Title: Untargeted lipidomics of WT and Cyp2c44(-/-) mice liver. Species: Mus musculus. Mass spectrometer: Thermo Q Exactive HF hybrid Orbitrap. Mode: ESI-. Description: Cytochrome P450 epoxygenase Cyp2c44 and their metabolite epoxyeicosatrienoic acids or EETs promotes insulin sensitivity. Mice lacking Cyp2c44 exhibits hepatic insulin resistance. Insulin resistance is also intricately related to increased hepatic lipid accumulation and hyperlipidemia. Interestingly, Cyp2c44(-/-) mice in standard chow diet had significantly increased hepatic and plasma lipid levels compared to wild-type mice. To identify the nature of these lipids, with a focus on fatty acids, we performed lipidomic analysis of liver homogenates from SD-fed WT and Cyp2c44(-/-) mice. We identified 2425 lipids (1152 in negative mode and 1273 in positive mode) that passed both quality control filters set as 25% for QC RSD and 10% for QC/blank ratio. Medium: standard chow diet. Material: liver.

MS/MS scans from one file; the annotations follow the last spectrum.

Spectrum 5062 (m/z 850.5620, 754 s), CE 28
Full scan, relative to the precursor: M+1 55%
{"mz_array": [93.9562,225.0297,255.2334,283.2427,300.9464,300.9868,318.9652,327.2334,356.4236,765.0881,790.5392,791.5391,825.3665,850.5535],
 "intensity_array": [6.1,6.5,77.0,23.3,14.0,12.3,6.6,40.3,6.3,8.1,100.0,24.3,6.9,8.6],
 "ann": ["","","C16H31O2-","C21H31-","","","","C22H31O2-","","","C45H77NO8P- (loss of C2H4O2)","","","C47H81NO10P- precursor"]}
Spectrum 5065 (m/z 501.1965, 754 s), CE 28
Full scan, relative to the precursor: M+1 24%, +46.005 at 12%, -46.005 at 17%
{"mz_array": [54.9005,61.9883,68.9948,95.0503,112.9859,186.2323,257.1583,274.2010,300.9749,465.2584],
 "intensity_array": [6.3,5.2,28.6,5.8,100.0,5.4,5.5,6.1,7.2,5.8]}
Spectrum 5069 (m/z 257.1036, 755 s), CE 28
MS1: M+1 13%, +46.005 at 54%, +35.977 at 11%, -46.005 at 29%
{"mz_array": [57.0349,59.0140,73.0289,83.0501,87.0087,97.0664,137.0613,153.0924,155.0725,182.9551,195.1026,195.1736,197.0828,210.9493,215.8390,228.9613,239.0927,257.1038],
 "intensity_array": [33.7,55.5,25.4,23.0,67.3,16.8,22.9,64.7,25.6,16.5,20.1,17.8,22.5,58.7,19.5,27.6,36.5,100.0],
 "ann": ["C3H5O-","C2H3O2-","C3H5O2-","C5H7O-","C3H3O3-","C6H9O-","C8H9O2-","C9H13O2-","C8H11O3-","","C11H15O3- (loss of CH2O3)","","C10H13O4- (loss of C2H4O2)","","","","C12H15O5- (loss of H2O)","C12H17O6- precursor"]}
Spectrum 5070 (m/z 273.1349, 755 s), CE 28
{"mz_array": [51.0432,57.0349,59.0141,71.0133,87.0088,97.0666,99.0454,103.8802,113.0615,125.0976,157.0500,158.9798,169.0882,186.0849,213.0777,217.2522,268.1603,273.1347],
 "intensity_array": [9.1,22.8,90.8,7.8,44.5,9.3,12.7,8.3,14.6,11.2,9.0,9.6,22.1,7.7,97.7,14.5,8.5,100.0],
 "ann": ["","C3H5O-","C2H3O2-","C3H3O2-","C3H3O3-","C6H9O-","C5H7O2-","","C6H9O2-","C8H13O-","C7H9O4-","","C9H13O3-","","C10H13O5- (loss of C3H8O)","","","C13H21O6- precursor"]}
Spectrum 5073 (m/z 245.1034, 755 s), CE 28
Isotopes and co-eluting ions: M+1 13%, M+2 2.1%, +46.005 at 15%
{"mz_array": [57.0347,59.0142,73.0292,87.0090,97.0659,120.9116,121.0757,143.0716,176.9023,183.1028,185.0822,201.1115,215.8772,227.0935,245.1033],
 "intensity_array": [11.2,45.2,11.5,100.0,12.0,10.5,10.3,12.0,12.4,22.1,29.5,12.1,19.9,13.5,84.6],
 "ann": ["C3H5O-","C2H3O2-","C3H5O2-","C3H3O3-","C6H9O-","","","C7H11O3-","","C10H15O3- (loss of CH2O3)","C9H13O4- (loss of C2H4O2)","","","C11H15O5- (loss of H2O)","C11H17O6- precursor"]}
Spectrum 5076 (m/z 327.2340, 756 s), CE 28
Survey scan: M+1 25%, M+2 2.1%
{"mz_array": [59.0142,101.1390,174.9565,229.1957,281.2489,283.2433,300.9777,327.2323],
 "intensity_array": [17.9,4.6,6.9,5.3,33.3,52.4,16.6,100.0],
 "ann": ["C2H3O2-","","","C17H25- (loss of C5H6O2)","","C21H31- (loss of CO2)","","C22H31O2- precursor"]}
Spectrum 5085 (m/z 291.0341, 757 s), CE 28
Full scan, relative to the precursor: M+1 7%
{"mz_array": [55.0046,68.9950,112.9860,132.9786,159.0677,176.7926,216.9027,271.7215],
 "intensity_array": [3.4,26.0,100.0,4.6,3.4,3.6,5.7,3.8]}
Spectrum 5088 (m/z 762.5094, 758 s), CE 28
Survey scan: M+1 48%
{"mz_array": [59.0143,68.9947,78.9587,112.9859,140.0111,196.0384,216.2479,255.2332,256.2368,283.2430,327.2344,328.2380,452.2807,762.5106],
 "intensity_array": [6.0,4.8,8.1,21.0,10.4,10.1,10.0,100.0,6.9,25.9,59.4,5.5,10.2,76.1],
 "ann": ["C2H3O2-","","O3P-","","C2H7NO4P-","C5H11NO5P-","","C16H31O2-","","C21H31-","C22H31O2-","","","C43H73NO8P- precursor"]}

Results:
5062 (850.5620): PC 16:0_22:6, C46H80NO8P, [M+HCOO]-; phosphatidylcholine by its class-specific fragments. Chain lengths come from the fragments; sn-positions and double-bond positions are open.
5065 (501.1965): Not annotated.
5069 (257.1036): Ion formula C12H17O6-; adduct and structure open.
5070 (273.1349): Ion formula C13H21O6-; adduct and structure open.
5073 (245.1034): Ion formula C11H17O6-; adduct and structure open.
5076 (327.2340): Ion formula C22H31O2-; adduct and structure open. May be an in-source fragment.
5085 (291.0341): Unassigned.
5088 (762.5094): PE 16:0_22:6, C43H74NO8P, [M-H]-; phosphatidylethanolamine by its class-specific fragments. Chain lengths come from the fragments; sn-positions and double-bond positions are open.
